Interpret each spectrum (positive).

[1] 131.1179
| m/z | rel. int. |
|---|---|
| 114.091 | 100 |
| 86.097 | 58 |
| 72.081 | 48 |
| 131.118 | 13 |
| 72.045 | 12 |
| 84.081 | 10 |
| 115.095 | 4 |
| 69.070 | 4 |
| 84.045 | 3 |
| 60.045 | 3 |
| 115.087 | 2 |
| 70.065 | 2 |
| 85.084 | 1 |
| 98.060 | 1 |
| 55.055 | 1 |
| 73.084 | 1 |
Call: Composition C6H15N2O+; not identified further. Estimated probability 1.00. Retention time: 16 s.
Ranked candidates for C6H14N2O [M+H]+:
- N-acetylputrescine, CC(=O)NCCCCN: 0.18
- N-(5-aminopentyl)formamide, NCCCCCNC=O: 0.04
- other: 0.78
Peak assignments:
- m/z 72.045 C3H6NO+
- m/z 72.081 C4H10N+
- m/z 84.081 C5H10N+
- m/z 86.097 C5H12N+
- m/z 114.091 C6H12NO+
- m/z 131.118 C6H15N2O+ precursor

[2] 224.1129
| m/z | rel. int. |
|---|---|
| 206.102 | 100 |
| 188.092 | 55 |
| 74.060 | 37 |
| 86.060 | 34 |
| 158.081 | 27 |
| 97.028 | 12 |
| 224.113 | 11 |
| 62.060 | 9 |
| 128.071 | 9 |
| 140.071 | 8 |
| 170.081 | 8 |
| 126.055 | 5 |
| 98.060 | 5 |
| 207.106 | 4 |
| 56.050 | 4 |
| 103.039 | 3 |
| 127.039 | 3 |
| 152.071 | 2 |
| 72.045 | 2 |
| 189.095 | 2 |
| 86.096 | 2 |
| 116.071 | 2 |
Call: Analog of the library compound (CC(NC(C=O)C(O)C(O)C(O)CO)C(O)O); mass difference -30.0106, -CH2O. Formula C8H17NO6, [M+H]+. Retention time: 16 s.
Peak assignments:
- m/z 62.060 C2H8NO+
- m/z 72.045 C3H6NO+
- m/z 74.060 C3H8NO+
- m/z 86.060 C4H8NO+
- m/z 97.028 C5H5O2+
- m/z 98.060 C5H8NO+
- m/z 103.039 C4H7O3+
- m/z 116.071 C5H10NO2+
- m/z 126.055 C6H8NO2+
- m/z 127.039 C6H7O3+
- m/z 128.071 C6H10NO2+
- m/z 140.071 C7H10NO2+
- m/z 152.071 C8H10NO2+
- m/z 158.081 C7H12NO3+
- m/z 170.081 C8H12NO3+
- m/z 188.092 C8H14NO4+
- m/z 206.102 C8H16NO5+
- m/z 224.113 C8H18NO6+ precursor

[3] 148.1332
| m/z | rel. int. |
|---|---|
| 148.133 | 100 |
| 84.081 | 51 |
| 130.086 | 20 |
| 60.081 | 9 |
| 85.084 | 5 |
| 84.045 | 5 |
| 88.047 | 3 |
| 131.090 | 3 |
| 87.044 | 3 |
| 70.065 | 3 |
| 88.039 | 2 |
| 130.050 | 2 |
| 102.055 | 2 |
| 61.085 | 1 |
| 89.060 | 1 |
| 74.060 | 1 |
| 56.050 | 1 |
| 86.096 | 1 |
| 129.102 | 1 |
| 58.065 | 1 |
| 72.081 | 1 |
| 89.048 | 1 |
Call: Composition C7H18NO2+; not identified further. Estimated probability 0.95. Retention time: 18 s.
Ranked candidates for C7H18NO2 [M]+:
- 2,2-dimethoxyethyl(trimethyl)azanium, COC(C[N+](C)(C)C)OC: 0.10
- 2,4-dihydroxybutyl(trimethyl)azanium, C[N+](C)(C)CC(O)CCO: 0.09
- 2-(2-hydroxyethoxy)ethyl-trimethylazanium, C[N+](C)(C)CCOCCO: 0.05
- CC(O)C(O)C[N+](C)(C)C (in silico): 0.04
- other: 0.72
Peak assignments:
- m/z 60.081 C3H10N+
- m/z 70.065 C4H8N+
- m/z 84.081 C5H10N+
- m/z 148.133 C7H18NO2+ precursor

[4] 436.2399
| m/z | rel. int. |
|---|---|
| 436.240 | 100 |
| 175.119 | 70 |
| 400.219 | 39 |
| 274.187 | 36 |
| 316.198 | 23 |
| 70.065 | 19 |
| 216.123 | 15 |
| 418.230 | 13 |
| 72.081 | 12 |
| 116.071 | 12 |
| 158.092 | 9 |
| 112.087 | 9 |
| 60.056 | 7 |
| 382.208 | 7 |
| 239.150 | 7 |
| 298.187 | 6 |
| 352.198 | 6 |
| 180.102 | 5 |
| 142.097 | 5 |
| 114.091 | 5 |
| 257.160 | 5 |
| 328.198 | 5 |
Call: C17H34N5O8+; most likely C17H33N5O8 as [M+H]+. No structure assigned. Class: Carboxylic acids and derivatives. Estimated probability 0.91. Retention time: 20 s.
Peak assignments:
- m/z 70.065 C4H8N+
- m/z 72.081 C4H10N+
- m/z 112.087 C5H10N3+
- m/z 114.091 C6H12NO+
- m/z 116.071 C5H10NO2+
- m/z 142.097 C6H12N3O+
- m/z 158.092 C6H12N3O2+
- m/z 175.119 C6H15N4O2+
- m/z 180.102 C10H14NO2+
- m/z 239.150 C11H19N4O2+
- m/z 257.160 C11H21N4O3+
- m/z 274.187 C11H24N5O3+
- m/z 316.198 C13H26N5O4+
- m/z 382.208 C17H28N5O5+
- m/z 400.219 C17H30N5O6+
- m/z 418.230 C17H32N5O7+
- m/z 436.240 C17H34N5O8+ precursor

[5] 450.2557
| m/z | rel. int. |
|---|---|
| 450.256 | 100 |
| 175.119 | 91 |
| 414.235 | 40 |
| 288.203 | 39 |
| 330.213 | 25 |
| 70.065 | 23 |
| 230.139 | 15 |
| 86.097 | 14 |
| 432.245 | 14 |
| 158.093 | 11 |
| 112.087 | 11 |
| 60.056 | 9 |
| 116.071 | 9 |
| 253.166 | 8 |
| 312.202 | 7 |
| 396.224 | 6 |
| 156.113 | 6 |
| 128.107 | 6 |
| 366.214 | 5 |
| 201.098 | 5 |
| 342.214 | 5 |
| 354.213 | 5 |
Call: C18H36N5O8+; most likely C18H35N5O8 as [M+H]+. No structure assigned. Class: Carboxylic acids and derivatives. Estimated probability 0.98. Retention time: 21 s.
Peak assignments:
- m/z 70.065 C4H8N+
- m/z 86.097 C5H12N+
- m/z 112.087 C5H10N3+
- m/z 116.071 C5H10NO2+
- m/z 128.107 C7H14NO+
- m/z 156.113 C7H14N3O+
- m/z 158.093 C6H12N3O2+
- m/z 175.119 C6H15N4O2+
- m/z 201.098 C7H13N4O3+
- m/z 230.139 C11H20NO4+
- m/z 253.166 C12H21N4O2+
- m/z 288.203 C12H26N5O3+
- m/z 330.213 C14H28N5O4+
- m/z 366.214 C17H28N5O4+
- m/z 396.224 C18H30N5O5+
- m/z 414.235 C18H32N5O6+
- m/z 432.245 C18H34N5O7+
- m/z 450.256 C18H36N5O8+ precursor

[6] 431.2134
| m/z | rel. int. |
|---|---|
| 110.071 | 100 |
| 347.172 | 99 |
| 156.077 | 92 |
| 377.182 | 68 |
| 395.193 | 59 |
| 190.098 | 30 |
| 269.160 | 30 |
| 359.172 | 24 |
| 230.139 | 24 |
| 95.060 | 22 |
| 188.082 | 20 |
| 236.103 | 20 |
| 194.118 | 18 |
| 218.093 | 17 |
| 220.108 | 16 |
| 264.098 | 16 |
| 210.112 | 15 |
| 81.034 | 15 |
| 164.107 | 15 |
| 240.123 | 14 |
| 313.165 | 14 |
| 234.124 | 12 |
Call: C18H31N4O8+; most likely C18H30N4O8 as [M+H]+. No structure assigned. Class: Carboxylic acids and derivatives. Estimated probability 0.93. Retention time: 21 s.
Ranked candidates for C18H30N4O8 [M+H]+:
- CC(C)CC(NCC(=O)C(O)C(O)C(O)CO)C(=O)NC(Cc1cnc[nH]1)C(=O)O (in silico): 0.06
- CCC(C)C(NCC(=O)C(O)C(O)C(O)CO)C(=O)NC(Cc1cnc[nH]1)C(=O)O (in silico): 0.04
- other: 0.90
Peak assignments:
- m/z 81.034 C5H5O+
- m/z 95.060 C5H7N2+
- m/z 110.071 C5H8N3+
- m/z 156.077 C6H10N3O2+
- m/z 164.107 C10H14NO+
- m/z 188.082 C10H10N3O+
- m/z 190.098 C10H12N3O+
- m/z 194.118 C11H16NO2+
- m/z 210.112 C11H16NO3+
- m/z 218.093 C11H12N3O2+
- m/z 220.108 C11H14N3O2+
- m/z 230.139 C11H20NO4+
- m/z 234.124 C12H16N3O2+
- m/z 236.103 C11H14N3O3+
- m/z 240.123 C12H18NO4+
- m/z 264.098 C14H16O5+•
- m/z 269.160 C12H21N4O3+
- m/z 377.182 C18H25N4O5+
- m/z 395.193 C18H27N4O6+

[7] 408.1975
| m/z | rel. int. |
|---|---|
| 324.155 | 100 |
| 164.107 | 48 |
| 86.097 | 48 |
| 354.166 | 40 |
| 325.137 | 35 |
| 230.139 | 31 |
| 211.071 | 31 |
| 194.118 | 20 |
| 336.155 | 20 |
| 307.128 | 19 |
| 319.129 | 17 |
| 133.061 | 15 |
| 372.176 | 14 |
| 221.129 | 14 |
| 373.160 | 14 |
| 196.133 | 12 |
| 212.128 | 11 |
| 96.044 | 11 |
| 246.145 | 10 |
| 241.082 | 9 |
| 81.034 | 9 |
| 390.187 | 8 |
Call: C16H30N3O9+; most likely C16H29N3O9 as [M+H]+. No structure assigned. Class: Carboxylic acids and derivatives. Estimated probability 0.96. Retention time: 21 s.
Ranked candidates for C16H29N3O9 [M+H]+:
- CCC(C)C(NCC1(O)OCC(O)C(O)C1O)C(=O)NC(CC(N)=O)C(=O)O: 0.10
- CC(C)CC(NCC(=O)C(O)C(O)C(O)CO)C(=O)NC(CC(N)=O)C(=O)O (in silico): 0.07
- other: 0.83
Peak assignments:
- m/z 81.034 C5H5O+
- m/z 86.097 C5H12N+
- m/z 96.044 C5H6NO+
- m/z 133.061 C4H9N2O3+
- m/z 164.107 C10H14NO+
- m/z 194.118 C11H16NO2+
- m/z 196.133 C11H18NO2+
- m/z 211.071 C9H11N2O4+
- m/z 212.128 C11H18NO3+
- m/z 221.129 C12H17N2O2+
- m/z 230.139 C11H20NO4+
- m/z 246.145 C10H20N3O4+
- m/z 307.128 C15H19N2O5+
- m/z 319.129 C16H19N2O5+
- m/z 324.155 C15H22N3O5+
- m/z 336.155 C16H22N3O5+
- m/z 354.166 C16H24N3O6+
- m/z 372.176 C16H26N3O7+
- m/z 373.160 C16H25N2O8+
- m/z 390.187 C16H28N3O8+

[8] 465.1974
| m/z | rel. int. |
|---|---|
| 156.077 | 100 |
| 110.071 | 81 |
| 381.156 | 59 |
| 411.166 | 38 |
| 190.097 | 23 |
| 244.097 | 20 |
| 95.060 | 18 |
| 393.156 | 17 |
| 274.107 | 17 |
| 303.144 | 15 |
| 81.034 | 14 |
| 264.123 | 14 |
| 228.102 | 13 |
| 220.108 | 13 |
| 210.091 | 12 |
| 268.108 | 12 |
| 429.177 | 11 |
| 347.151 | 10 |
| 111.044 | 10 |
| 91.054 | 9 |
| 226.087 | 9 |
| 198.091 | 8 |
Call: C21H29N4O8+; most likely C21H28N4O8 as [M+H]+. No structure assigned. Class: Carboxylic acids and derivatives. Estimated probability 0.98. Retention time: 22 s.
Ranked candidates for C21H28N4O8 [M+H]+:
- O=C(O)C(Cc1cnc[nH]1)NC(=O)C(Cc1ccccc1)NCC(=O)C(O)C(O)C(O)CO (in silico): 0.13
- other: 0.87
Peak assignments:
- m/z 81.034 C5H5O+
- m/z 91.054 C7H7+
- m/z 95.060 C5H7N2+
- m/z 110.071 C5H8N3+
- m/z 111.044 C6H7O2+
- m/z 156.077 C6H10N3O2+
- m/z 190.097 C10H12N3O+
- m/z 198.091 C13H12NO+
- m/z 210.091 C14H12NO+
- m/z 220.108 C11H14N3O2+
- m/z 226.087 C14H12NO2+
- m/z 228.102 C14H14NO2+
- m/z 244.097 C14H14NO3+
- m/z 264.123 C14H18NO4+
- m/z 268.108 C15H14N3O2+
- m/z 274.107 C15H16NO4+
- m/z 411.166 C21H23N4O5+
- m/z 429.177 C21H25N4O6+

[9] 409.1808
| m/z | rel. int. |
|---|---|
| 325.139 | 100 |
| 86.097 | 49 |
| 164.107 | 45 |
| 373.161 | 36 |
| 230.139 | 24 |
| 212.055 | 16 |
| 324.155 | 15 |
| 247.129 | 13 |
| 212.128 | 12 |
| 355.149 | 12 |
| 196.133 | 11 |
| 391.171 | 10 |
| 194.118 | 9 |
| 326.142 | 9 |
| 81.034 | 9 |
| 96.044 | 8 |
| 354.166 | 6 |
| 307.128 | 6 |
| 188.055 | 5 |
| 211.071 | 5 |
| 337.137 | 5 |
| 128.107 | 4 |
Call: C16H29N2O10+; most likely C16H28N2O10 as [M+H]+. No structure assigned. Estimated probability 0.97. Retention time: 22 s.
Ranked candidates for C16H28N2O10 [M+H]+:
- N-(1-deoxyfructos-1-yl)-isoleucyl-aspartate, CCC(C)C(NCC1(O)OCC(O)C(O)C1O)C(=O)NC(CC(=O)O)C(=O)O: 0.24
- CC(C)CC(NCC(=O)C(O)C(O)C(O)CO)C(=O)NC(CC(=O)O)C(=O)O (in silico): 0.04
- other: 0.72
Peak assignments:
- m/z 81.034 C5H5O+
- m/z 86.097 C5H12N+
- m/z 96.044 C5H6NO+
- m/z 128.107 C7H14NO+
- m/z 164.107 C10H14NO+
- m/z 188.055 C7H10NO5+
- m/z 194.118 C11H16NO2+
- m/z 196.133 C11H18NO2+
- m/z 211.071 C9H11N2O4+
- m/z 212.055 C9H10NO5+
- m/z 212.128 C11H18NO3+
- m/z 230.139 C11H20NO4+
- m/z 247.129 C10H19N2O5+
- m/z 307.128 C15H19N2O5+
- m/z 325.139 C15H21N2O6+
- m/z 355.149 C16H23N2O7+
- m/z 373.161 C16H25N2O8+
- m/z 391.171 C16H27N2O9+

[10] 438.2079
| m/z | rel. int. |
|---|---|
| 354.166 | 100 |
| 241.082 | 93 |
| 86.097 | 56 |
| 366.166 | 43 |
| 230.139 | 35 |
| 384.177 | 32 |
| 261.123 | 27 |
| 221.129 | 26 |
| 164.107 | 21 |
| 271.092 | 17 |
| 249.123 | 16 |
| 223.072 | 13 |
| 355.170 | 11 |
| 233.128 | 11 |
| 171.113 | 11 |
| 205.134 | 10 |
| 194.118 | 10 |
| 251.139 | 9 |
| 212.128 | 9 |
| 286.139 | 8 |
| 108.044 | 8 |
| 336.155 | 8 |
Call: C17H32N3O10+; most likely C17H31N3O10 as [M+H]+. No structure assigned. Estimated probability 0.91. Retention time: 23 s.
Peak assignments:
- m/z 86.097 C5H12N+
- m/z 108.044 C6H6NO+
- m/z 164.107 C10H14NO+
- m/z 171.113 C8H15N2O2+
- m/z 194.118 C11H16NO2+
- m/z 205.134 C12H17N2O+
- m/z 212.128 C11H18NO3+
- m/z 221.129 C12H17N2O2+
- m/z 223.072 C10H11N2O4+
- m/z 230.139 C11H20NO4+
- m/z 233.128 C13H17N2O2+
- m/z 261.123 C14H17N2O3+
- m/z 286.139 C12H20N3O5+
- m/z 336.155 C16H22N3O5+
- m/z 354.166 C16H24N3O6+
- m/z 366.166 C17H24N3O6+
- m/z 384.177 C17H26N3O7+

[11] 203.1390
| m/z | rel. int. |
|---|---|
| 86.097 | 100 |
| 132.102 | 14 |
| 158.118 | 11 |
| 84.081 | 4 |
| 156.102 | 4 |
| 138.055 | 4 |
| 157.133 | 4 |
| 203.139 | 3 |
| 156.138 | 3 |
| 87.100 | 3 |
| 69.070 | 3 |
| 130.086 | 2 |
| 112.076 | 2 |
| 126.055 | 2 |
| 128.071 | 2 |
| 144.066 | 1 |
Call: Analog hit: Gly-Leu | CC(C)CC(NC(=O)CN)C(=O)O | [M+H]+ | delta +14.0157 | +CH2. Formula C9H18N2O3, [M+H]+. Probably one more CH2 (methylated form or homolog); the site is not known. The link is tentative. Retention time: 23 s.
Peak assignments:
- m/z 84.081 C5H10N+
- m/z 86.097 C5H12N+
- m/z 112.076 C6H10NO+
- m/z 130.086 C6H12NO2+
- m/z 132.102 C6H14NO2+
- m/z 144.066 C6H10NO3+
- m/z 157.133 C8H17N2O+
- m/z 158.118 C8H16NO2+
- m/z 203.139 C9H19N2O3+ precursor

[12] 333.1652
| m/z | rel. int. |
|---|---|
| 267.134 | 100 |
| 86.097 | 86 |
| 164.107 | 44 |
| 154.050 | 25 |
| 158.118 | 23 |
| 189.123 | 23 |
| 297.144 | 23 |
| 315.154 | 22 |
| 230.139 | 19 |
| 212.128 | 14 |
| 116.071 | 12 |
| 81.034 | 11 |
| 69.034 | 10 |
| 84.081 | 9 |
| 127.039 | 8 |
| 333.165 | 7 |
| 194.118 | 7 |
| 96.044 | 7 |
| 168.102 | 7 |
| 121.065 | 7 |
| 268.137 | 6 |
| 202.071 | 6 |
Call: Composition C14H25N2O7+; not identified further. Class: Carboxylic acids and derivatives. Estimated probability 0.99. Retention time: 24 s.
Peak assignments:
- m/z 69.034 C4H5O+
- m/z 81.034 C5H5O+
- m/z 84.081 C5H10N+
- m/z 86.097 C5H12N+
- m/z 96.044 C5H6NO+
- m/z 116.071 C5H10NO2+
- m/z 121.065 C8H9O+
- m/z 127.039 C6H7O3+
- m/z 154.050 C7H8NO3+
- m/z 158.118 C8H16NO2+
- m/z 164.107 C10H14NO+
- m/z 168.102 C9H14NO2+
- m/z 189.123 C8H17N2O3+
- m/z 194.118 C11H16NO2+
- m/z 202.071 C8H12NO5+
- m/z 212.128 C11H18NO3+
- m/z 230.139 C11H20NO4+
- m/z 267.134 C13H19N2O4+
- m/z 297.144 C14H21N2O5+
- m/z 315.154 C14H23N2O6+
- m/z 333.165 C14H25N2O7+ precursor

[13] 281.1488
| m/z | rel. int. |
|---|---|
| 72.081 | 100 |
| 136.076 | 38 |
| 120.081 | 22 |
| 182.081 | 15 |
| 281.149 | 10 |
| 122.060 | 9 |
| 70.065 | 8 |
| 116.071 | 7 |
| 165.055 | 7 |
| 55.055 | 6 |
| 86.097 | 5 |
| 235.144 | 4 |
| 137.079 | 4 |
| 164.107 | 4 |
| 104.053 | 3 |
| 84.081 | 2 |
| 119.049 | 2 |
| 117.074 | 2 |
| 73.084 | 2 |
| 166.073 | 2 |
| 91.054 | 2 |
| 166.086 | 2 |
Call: Level 3: C14H20N2O4 | [M+H]+ | Val-Tyr or isomer | CC(C)C(N)C(=O)NC(Cc1ccc(O)cc1)C(=O)O. (Organic acids and derivatives / Carboxylic acids and derivatives). Retention time: 27 s.
Peak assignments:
- m/z 55.055 C4H7+
- m/z 72.081 C4H10N+
- m/z 91.054 C7H7+
- m/z 119.049 C8H7O+
- m/z 136.076 C8H10NO+
- m/z 165.055 C9H9O3+
- m/z 182.081 C9H12NO3+
- m/z 235.144 C13H19N2O2+
- m/z 281.149 C14H21N2O4+ precursor

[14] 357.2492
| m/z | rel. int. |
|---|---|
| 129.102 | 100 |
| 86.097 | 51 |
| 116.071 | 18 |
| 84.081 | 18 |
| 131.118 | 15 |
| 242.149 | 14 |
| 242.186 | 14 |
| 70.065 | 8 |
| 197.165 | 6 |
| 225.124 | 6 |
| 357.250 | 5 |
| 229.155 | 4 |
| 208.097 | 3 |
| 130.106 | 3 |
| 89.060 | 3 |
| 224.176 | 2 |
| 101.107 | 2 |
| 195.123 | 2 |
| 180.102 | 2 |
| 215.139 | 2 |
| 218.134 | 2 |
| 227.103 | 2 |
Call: C17H33N4O4+; most likely C17H32N4O4 as [M+H]+. No structure assigned. Estimated probability 0.99. Retention time: 29 s.
Peak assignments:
- m/z 70.065 C4H8N+
- m/z 84.081 C5H10N+
- m/z 86.097 C5H12N+
- m/z 116.071 C5H10NO2+
- m/z 129.102 C6H13N2O+
- m/z 131.118 C6H15N2O+
- m/z 197.165 C11H21N2O+
- m/z 225.124 C11H17N2O3+
- m/z 242.149 C11H20N3O3+
- m/z 242.186 C12H24N3O2+
- m/z 357.250 C17H33N4O4+ precursor

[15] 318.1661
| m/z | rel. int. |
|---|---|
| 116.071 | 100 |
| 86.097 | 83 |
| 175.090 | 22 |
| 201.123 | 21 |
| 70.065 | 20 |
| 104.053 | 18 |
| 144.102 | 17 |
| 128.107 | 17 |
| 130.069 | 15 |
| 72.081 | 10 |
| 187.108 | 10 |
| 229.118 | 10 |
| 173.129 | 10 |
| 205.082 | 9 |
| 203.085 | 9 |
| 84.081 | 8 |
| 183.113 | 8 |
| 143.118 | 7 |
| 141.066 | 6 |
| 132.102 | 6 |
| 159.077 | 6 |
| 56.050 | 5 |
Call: C13H24N3O6+; most likely C13H23N3O6 as [M+H]+. No structure assigned. Estimated probability 0.95. Retention time: 29 s.
Peak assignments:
- m/z 56.050 C3H6N+
- m/z 70.065 C4H8N+
- m/z 72.081 C4H10N+
- m/z 84.081 C5H10N+
- m/z 86.097 C5H12N+
- m/z 116.071 C5H10NO2+
- m/z 128.107 C7H14NO+
- m/z 132.102 C6H14NO2+
- m/z 141.066 C6H9N2O2+
- m/z 143.118 C7H15N2O+
- m/z 144.102 C7H14NO2+
- m/z 159.077 C6H11N2O3+
- m/z 173.129 C8H17N2O2+
- m/z 183.113 C9H15N2O2+
- m/z 187.108 C8H15N2O3+
- m/z 201.123 C9H17N2O3+
- m/z 205.082 C7H13N2O5+
- m/z 229.118 C10H17N2O4+

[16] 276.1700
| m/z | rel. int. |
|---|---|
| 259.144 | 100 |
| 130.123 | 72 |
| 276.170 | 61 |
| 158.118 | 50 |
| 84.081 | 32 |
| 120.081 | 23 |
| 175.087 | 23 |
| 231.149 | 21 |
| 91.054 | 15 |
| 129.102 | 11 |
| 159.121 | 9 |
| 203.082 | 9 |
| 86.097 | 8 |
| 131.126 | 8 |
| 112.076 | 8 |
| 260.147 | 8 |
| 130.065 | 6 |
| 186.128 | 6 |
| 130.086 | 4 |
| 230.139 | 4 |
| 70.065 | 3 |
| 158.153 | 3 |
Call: Composition C15H22N3O2+; not identified further. Class: Carboxylic acids and derivatives. Estimated probability 1.00. Retention time: 30 s.
Ranked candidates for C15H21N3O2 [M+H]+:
- 3-(4-aminobutyl)-6-benzylpiperazine-2,5-dione, NCCCCC1NC(=O)C(Cc2ccccc2)NC1=O: 0.41
- other: 0.59
Peak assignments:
- m/z 84.081 C5H10N+
- m/z 86.097 C5H12N+
- m/z 91.054 C7H7+
- m/z 112.076 C6H10NO+
- m/z 120.081 C8H10N+
- m/z 129.102 C6H13N2O+
- m/z 130.065 C9H8N+
- m/z 130.086 C6H12NO2+
- m/z 130.123 C7H16NO+
- m/z 158.118 C8H16NO2+
- m/z 175.087 C10H11N2O+
- m/z 186.128 C13H16N+
- m/z 203.082 C11H11N2O2+
- m/z 231.149 C14H19N2O+
- m/z 259.144 C15H19N2O2+
- m/z 276.170 C15H22N3O2+ precursor

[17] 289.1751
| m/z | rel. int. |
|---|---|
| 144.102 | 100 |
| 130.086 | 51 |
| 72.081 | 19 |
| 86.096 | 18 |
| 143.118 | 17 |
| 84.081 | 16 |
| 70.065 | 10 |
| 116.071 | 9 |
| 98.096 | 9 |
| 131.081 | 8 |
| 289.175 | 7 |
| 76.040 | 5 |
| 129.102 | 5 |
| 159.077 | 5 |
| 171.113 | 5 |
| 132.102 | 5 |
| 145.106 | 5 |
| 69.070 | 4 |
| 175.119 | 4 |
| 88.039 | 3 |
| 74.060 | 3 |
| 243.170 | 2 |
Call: C13H25N2O5+; most likely C13H24N2O5 as [M+H]+. No structure assigned. Estimated probability 0.74. Retention time: 32 s.
Peak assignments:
- m/z 69.070 C5H9+
- m/z 70.065 C4H8N+
- m/z 72.081 C4H10N+
- m/z 76.040 C2H6NO2+
- m/z 84.081 C5H10N+
- m/z 86.096 C5H12N+
- m/z 98.096 C6H12N+
- m/z 116.071 C5H10NO2+
- m/z 129.102 C6H13N2O+
- m/z 130.086 C6H12NO2+
- m/z 131.081 C5H11N2O2+
- m/z 132.102 C6H14NO2+
- m/z 143.118 C7H15N2O+
- m/z 144.102 C7H14NO2+
- m/z 159.077 C6H11N2O3+
- m/z 171.113 C8H15N2O2+
- m/z 289.175 C13H25N2O5+ precursor

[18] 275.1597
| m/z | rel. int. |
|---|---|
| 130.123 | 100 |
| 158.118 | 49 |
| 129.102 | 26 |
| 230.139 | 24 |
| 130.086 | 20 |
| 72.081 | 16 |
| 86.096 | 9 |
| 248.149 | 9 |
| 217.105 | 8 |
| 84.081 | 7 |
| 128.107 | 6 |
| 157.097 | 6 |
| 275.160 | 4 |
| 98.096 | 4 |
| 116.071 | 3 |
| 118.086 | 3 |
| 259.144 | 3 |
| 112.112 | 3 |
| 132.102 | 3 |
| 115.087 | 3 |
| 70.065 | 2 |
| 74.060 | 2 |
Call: C12H23N2O5+; most likely C12H22N2O5 as [M+H]+. No structure assigned. Estimated probability 0.99. Retention time: 32 s.
Peak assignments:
- m/z 72.081 C4H10N+
- m/z 84.081 C5H10N+
- m/z 86.096 C5H12N+
- m/z 128.107 C7H14NO+
- m/z 129.102 C6H13N2O+
- m/z 130.086 C6H12NO2+
- m/z 130.123 C7H16NO+
- m/z 157.097 C7H13N2O2+
- m/z 158.118 C8H16NO2+
- m/z 230.139 C11H20NO4+
- m/z 248.149 C11H22NO5+
- m/z 275.160 C12H23N2O5+ precursor

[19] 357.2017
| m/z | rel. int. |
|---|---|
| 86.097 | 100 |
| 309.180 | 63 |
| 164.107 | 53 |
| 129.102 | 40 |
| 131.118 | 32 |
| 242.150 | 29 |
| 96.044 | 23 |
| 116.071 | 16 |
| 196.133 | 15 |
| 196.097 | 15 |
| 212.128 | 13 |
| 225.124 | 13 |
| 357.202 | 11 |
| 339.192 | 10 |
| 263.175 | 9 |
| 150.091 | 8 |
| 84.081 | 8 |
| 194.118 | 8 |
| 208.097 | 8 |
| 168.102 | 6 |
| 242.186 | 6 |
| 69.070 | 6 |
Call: Ion formula probably C17H29N2O6+. Estimated probability 0.53. Retention time: 32 s.
Peak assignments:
- m/z 69.070 C5H9+
- m/z 84.081 C5H10N+
- m/z 86.097 C5H12N+
- m/z 96.044 C5H6NO+
- m/z 116.071 C5H10NO2+
- m/z 129.102 C6H13N2O+
- m/z 131.118 C6H15N2O+
- m/z 150.091 C9H12NO+
- m/z 164.107 C10H14NO+
- m/z 168.102 C9H14NO2+
- m/z 194.118 C11H16NO2+
- m/z 196.097 C10H14NO3+
- m/z 196.133 C11H18NO2+
- m/z 208.097 C11H14NO3+
- m/z 212.128 C11H18NO3+
- m/z 225.124 C11H17N2O3+
- m/z 263.175 C15H23N2O2+
- m/z 309.180 C16H25N2O4+
- m/z 339.192 C17H27N2O5+
- m/z 357.202 C17H29N2O6+ precursor

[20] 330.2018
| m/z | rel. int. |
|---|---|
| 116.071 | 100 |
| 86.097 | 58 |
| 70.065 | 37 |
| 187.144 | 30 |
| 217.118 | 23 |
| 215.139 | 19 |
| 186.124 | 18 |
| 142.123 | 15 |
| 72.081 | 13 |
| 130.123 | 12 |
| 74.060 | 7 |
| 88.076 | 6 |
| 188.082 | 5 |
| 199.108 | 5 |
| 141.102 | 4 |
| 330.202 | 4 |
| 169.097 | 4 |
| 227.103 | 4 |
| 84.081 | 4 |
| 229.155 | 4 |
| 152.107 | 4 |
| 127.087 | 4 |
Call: C15H28N3O5+; most likely C15H27N3O5 as [M+H]+. No structure assigned. Class: Carboxylic acids and derivatives. Estimated probability 0.93. Retention time: 33 s.
Ranked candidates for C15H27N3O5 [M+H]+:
- Ile-Thr-Pro, CCC(C)C(N)C(=O)NC(C(=O)N1CCCC1C(=O)O)C(C)O: 0.09
- Leu-Thr-Pro, CC(C)CC(N)C(=O)NC(C(=O)N1CCCC1C(=O)O)C(C)O: 0.07
- other: 0.84
Peak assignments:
- m/z 70.065 C4H8N+
- m/z 72.081 C4H10N+
- m/z 74.060 C3H8NO+
- m/z 86.097 C5H12N+
- m/z 88.076 C4H10NO+
- m/z 116.071 C5H10NO2+
- m/z 130.123 C7H16NO+
- m/z 141.102 C7H13N2O+
- m/z 142.123 C8H16NO+
- m/z 169.097 C8H13N2O2+
- m/z 186.124 C8H16N3O2+
- m/z 187.144 C9H19N2O2+
- m/z 199.108 C9H15N2O3+
- m/z 215.139 C10H19N2O3+
- m/z 217.118 C9H17N2O4+
- m/z 227.103 C10H15N2O4+
- m/z 330.202 C15H28N3O5+ precursor

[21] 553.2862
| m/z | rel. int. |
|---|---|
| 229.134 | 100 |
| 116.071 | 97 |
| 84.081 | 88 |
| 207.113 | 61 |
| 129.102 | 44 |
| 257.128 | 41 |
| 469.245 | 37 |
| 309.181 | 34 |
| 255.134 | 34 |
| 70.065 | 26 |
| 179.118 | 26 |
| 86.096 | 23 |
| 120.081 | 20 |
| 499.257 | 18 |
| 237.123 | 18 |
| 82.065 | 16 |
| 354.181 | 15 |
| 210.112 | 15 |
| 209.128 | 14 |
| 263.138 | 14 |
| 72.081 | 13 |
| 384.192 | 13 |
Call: C26H41N4O9+; most likely C26H40N4O9 as [M+H]+. No structure assigned. Class: Carboxylic acids and derivatives. Estimated probability 0.96. Retention time: 36 s.
Ranked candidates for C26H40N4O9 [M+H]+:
- NCCCCC(NCC(=O)C(O)C(O)C(O)CO)C(=O)NC(Cc1ccccc1)C(=O)N1CCCC1C(=O)O (in silico): 0.13
- NC(CCCCNCC(=O)C(O)C(O)C(O)CO)C(=O)NC(Cc1ccccc1)C(=O)N1CCCC1C(=O)O (in silico): 0.03
- other: 0.84
Peak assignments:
- m/z 70.065 C4H8N+
- m/z 72.081 C4H10N+
- m/z 82.065 C5H8N+
- m/z 84.081 C5H10N+
- m/z 86.096 C5H12N+
- m/z 116.071 C5H10NO2+
- m/z 120.081 C8H10N+
- m/z 129.102 C6H13N2O+
- m/z 179.118 C10H15N2O+
- m/z 207.113 C11H15N2O2+
- m/z 209.128 C11H17N2O2+
- m/z 210.112 C11H16NO3+
- m/z 229.134 C14H17N2O+
- m/z 237.123 C12H17N2O3+
- m/z 255.134 C12H19N2O4+
- m/z 257.128 C15H17N2O2+
- m/z 263.138 C14H19N2O3+
- m/z 309.181 C16H25N2O4+
- m/z 354.181 C22H26O4+•
- m/z 384.192 C23H28O5+•
- m/z 499.257 C26H35N4O6+

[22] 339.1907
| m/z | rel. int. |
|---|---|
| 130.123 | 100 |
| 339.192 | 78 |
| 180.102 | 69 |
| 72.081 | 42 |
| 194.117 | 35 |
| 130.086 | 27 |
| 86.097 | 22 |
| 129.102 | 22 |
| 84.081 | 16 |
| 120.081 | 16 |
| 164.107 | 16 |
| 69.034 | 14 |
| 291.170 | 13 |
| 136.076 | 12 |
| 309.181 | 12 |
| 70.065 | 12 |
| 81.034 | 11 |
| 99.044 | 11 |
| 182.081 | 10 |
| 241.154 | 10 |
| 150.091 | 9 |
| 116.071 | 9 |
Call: Composition C17H27N2O5+; not identified further. Class: Carboxylic acids and derivatives. Estimated probability 0.99. Retention time: 38 s.
Peak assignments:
- m/z 69.034 C4H5O+
- m/z 70.065 C4H8N+
- m/z 72.081 C4H10N+
- m/z 81.034 C5H5O+
- m/z 84.081 C5H10N+
- m/z 86.097 C5H12N+
- m/z 99.044 C5H7O2+
- m/z 116.071 C5H10NO2+
- m/z 120.081 C8H10N+
- m/z 129.102 C6H13N2O+
- m/z 130.086 C6H12NO2+
- m/z 130.123 C7H16NO+
- m/z 136.076 C8H10NO+
- m/z 150.091 C9H12NO+
- m/z 164.107 C10H14NO+
- m/z 180.102 C10H14NO2+
- m/z 182.081 C9H12NO3+
- m/z 194.117 C11H16NO2+
- m/z 241.154 C12H21N2O3+
- m/z 291.170 C16H23N2O3+
- m/z 309.181 C16H25N2O4+
- m/z 339.192 C17H27N2O5+ precursor

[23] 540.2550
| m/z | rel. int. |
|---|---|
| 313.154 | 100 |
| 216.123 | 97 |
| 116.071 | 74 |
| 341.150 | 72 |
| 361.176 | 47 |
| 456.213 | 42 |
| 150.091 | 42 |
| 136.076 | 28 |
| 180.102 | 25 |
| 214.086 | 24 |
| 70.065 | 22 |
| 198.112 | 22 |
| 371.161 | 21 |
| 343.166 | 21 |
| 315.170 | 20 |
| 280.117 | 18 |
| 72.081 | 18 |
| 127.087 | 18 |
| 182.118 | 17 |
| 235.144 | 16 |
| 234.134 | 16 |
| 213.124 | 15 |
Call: C25H38N3O10+; most likely C25H37N3O10 as [M+H]+. No structure assigned. Class: Carboxylic acids and derivatives. Estimated probability 0.90. Retention time: 38 s.
Ranked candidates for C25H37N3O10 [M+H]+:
- CC(C)C(NCC(=O)C(O)C(O)C(O)CO)C(=O)NC(Cc1ccc(O)cc1)C(=O)N1CCCC1C(=O)O (in silico): 0.11
- CC(C)C(NC(=O)C(Cc1ccc(O)cc1)NCC(=O)C(O)C(O)C(O)CO)C(=O)N1CCCC1C(=O)O (in silico): 0.06
- other: 0.83
Peak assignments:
- m/z 70.065 C4H8N+
- m/z 72.081 C4H10N+
- m/z 116.071 C5H10NO2+
- m/z 127.087 C6H11N2O+
- m/z 136.076 C8H10NO+
- m/z 150.091 C9H12NO+
- m/z 180.102 C10H14NO2+
- m/z 182.118 C10H16NO2+
- m/z 198.112 C10H16NO3+
- m/z 213.124 C10H17N2O3+
- m/z 214.086 C13H12NO2+
- m/z 216.123 C10H18NO4+
- m/z 234.134 C10H20NO5+
- m/z 235.144 C13H19N2O2+
- m/z 280.117 C14H18NO5+
- m/z 313.154 C18H21N2O3+
- m/z 315.170 C18H23N2O3+
- m/z 343.166 C19H23N2O4+
- m/z 361.176 C19H25N2O5+
- m/z 456.213 C24H30N3O6+

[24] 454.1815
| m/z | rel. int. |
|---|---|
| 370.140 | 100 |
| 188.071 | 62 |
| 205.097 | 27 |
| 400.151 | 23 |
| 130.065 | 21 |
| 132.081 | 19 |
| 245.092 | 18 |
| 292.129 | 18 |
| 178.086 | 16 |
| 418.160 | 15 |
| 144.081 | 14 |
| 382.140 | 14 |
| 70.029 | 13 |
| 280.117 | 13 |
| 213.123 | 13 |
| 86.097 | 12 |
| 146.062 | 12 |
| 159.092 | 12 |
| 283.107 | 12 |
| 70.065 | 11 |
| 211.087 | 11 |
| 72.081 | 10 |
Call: C20H28N3O9+; most likely C20H27N3O9 as [M+H]+. No structure assigned. Class: Carboxylic acids and derivatives. Estimated probability 0.99. Retention time: 40 s.
Ranked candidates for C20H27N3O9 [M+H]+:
- O=C(O)C(Cc1c[nH]c2ccccc12)NC(=O)C(CO)NCC(=O)C(O)C(O)C(O)CO (in silico): 0.11
- O=C(O)C(Cc1c[nH]c2ccccc12)NC(=O)C(CO)NCC1(O)OC(CO)C(O)C1O (in silico): 0.03
- other: 0.86
Peak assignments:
- m/z 70.029 C3H4NO+
- m/z 70.065 C4H8N+
- m/z 72.081 C4H10N+
- m/z 86.097 C5H12N+
- m/z 130.065 C9H8N+
- m/z 132.081 C9H10N+
- m/z 144.081 C10H10N+
- m/z 159.092 C10H11N2+
- m/z 178.086 C10H12NO2+
- m/z 188.071 C11H10NO2+
- m/z 205.097 C11H13N2O2+
- m/z 211.087 C13H11N2O+
- m/z 213.123 C10H17N2O3+
- m/z 245.092 C13H13N2O3+
- m/z 280.117 C14H18NO5+
- m/z 292.129 C14H18N3O4+
- m/z 370.140 C19H20N3O5+
- m/z 382.140 C20H20N3O5+
- m/z 400.151 C20H22N3O6+
- m/z 418.160 C20H24N3O7+

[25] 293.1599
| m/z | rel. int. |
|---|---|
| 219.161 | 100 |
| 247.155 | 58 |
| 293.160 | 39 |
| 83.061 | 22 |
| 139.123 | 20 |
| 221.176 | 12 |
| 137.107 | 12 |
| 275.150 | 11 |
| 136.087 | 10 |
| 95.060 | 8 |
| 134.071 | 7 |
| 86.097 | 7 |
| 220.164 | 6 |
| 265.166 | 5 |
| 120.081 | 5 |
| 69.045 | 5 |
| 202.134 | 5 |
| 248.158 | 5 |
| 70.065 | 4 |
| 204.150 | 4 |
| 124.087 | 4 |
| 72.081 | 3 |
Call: Composition C14H21N4O3+; not identified further. Class: Carboxylic acids and derivatives. Estimated probability 0.99. Retention time: 41 s.
Ranked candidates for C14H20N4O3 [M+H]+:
- CC(C)CC1NC=CN(C(Cc2cnc[nH]2)C(=O)O)C1=O (in silico): 0.10
- other: 0.90
Peak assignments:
- m/z 69.045 C3H5N2+
- m/z 70.065 C4H8N+
- m/z 83.061 C4H7N2+
- m/z 86.097 C5H12N+
- m/z 95.060 C5H7N2+
- m/z 120.081 C8H10N+
- m/z 134.071 C7H8N3+
- m/z 136.087 C7H10N3+
- m/z 137.107 C8H13N2+
- m/z 139.123 C8H15N2+
- m/z 202.134 C12H16N3+
- m/z 219.161 C12H19N4+
- m/z 221.176 C12H21N4+
- m/z 247.155 C13H19N4O+
- m/z 265.166 C13H21N4O2+
- m/z 275.150 C14H19N4O2+
- m/z 293.160 C14H21N4O3+ precursor

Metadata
Sample origin: Homo sapiens
MS platform: Q Exactive
Study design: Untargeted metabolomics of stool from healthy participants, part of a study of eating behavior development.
This injection: material: stool; clinical group: healthy; extract: ethanol-water (9:1); method: C18 RP-UHPLC, Q Exactive, positive mode
Title: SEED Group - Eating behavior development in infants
